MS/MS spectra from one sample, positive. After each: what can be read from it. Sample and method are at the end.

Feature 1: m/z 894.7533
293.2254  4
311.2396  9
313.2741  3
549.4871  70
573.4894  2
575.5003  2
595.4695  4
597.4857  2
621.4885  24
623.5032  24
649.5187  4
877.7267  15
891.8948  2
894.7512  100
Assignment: Lipid: TG 54:7 (C57H96O6, [M+NH4]+). Retention 604 s.

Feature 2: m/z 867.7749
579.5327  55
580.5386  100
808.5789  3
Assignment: Tentative composition C55H104NaO5+. Retention 661 s.

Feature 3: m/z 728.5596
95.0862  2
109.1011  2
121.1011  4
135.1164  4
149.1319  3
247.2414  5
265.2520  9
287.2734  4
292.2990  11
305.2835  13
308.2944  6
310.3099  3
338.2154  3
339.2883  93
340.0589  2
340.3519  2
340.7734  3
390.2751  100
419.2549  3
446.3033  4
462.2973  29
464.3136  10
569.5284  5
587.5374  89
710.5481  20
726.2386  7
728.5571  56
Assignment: Composition C41H79NO7P+; not identified further. Class: Glycerophospholipids. (p = 1.00). Retention 437 s.

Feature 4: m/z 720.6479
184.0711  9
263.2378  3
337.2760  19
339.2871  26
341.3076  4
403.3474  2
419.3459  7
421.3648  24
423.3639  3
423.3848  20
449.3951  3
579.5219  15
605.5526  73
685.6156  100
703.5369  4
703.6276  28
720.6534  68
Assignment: Composition C45H86NO5+; not identified further. (p = 0.99). Retention 543 s.

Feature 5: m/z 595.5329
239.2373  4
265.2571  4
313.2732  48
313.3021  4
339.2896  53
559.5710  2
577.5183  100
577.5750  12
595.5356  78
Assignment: C37H70O5, [M+H]+: DG 16:0_18:1 or an isomer (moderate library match). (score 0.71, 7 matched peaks). Retention 429 s.

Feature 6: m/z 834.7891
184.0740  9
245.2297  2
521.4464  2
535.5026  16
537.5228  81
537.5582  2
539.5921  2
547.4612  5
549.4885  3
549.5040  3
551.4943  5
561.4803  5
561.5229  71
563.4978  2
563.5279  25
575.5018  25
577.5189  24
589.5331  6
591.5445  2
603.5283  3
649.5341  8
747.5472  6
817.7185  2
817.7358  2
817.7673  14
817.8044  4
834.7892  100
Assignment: Composition C53H104NO5+; not identified further. Class: Glycerolipids. (p = 1.00). Retention 648 s.

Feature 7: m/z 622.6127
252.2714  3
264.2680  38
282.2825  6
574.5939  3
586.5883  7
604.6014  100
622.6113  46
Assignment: Composition C40H80NO3+; not identified further. Class: Sphingolipids. (p = 1.00). Retention 477 s.

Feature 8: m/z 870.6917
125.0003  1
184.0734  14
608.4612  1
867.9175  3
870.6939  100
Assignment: Lipid PC 42:2 (C50H96NO8P, [M+H]+); chains and positions are not fixed. (p = 0.91). Retention 534 s.

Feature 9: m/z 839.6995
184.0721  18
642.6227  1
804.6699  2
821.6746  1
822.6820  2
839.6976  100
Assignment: Level 3: SM 44:3;O2 | C49H95N2O6P | [M+H]+. Retention 468 s.

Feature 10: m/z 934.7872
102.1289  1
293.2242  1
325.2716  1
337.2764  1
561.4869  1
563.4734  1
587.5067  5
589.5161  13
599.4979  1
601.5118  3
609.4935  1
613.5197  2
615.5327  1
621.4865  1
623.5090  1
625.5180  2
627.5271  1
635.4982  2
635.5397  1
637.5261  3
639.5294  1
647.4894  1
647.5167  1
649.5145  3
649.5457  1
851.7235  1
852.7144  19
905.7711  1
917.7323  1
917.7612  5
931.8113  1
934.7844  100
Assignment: Composition C60H104NO6+; not identified further. (p = 0.99). Retention 609 s.

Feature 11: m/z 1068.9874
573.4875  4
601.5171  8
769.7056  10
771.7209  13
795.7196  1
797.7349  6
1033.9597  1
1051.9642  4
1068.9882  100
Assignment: C69H130NO6+; most likely C69H126O6 as [M+NH4]+. No structure assigned. Class: Glycerolipids. (p = 0.98). Retention 720 s.

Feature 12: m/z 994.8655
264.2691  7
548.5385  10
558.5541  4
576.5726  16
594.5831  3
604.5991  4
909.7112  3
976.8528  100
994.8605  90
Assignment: C60H116NO9+; most likely C60H115NO9 as [M+H]+. No structure assigned. (p = 0.91). Retention 579 s.
Possible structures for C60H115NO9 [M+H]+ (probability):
  CCCCCCCCCCCCCC=CC(O)C(COC1OC(CO)C(O)C(O)C1OC(=O)CCCCCCCCCCCCCCC)NC(=O)CCCCCCCCCCCCCCCCCCC (in silico), p=17%
  CCCCCCCCCCCCCC=CC(O)C(COC1OC(COC(=O)CCCCCCCCCCCCCCC)C(O)C(O)C1O)NC(=O)CCCCCCCCCCCCCCCCCCC (in silico), p=4%
  not listed, p=79%

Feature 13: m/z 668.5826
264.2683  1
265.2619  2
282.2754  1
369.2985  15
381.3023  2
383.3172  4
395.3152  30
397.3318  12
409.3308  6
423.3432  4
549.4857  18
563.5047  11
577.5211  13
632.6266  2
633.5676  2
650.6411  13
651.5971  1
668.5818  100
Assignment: Composition C40H78NO6+; not identified further. Class: Glycerolipids. (p = 0.94). Retention 520 s.

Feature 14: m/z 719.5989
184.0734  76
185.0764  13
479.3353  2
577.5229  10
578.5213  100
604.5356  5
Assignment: Lipid SM 35:0;O2 (C40H83N2O6P, [M+H]+); chains and positions are not fixed. (p = 1.00). Retention 430 s.

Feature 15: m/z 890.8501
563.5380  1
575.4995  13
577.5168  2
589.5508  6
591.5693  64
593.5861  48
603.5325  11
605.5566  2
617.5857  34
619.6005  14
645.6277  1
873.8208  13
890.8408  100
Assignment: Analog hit: TG 56:2 | [M+NH4]+ | delta -42.0106 | -C2H2O. So [M+NH4]+ of C57H108O5. The link is tentative. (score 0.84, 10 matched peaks). Retention 674 s.

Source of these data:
Species: Mus musculus
Time: 24 weeks of age
Material: sciatic nerve
Strain: C57BL/6
Treatment: high-fat diet plus streptozotocin
Study: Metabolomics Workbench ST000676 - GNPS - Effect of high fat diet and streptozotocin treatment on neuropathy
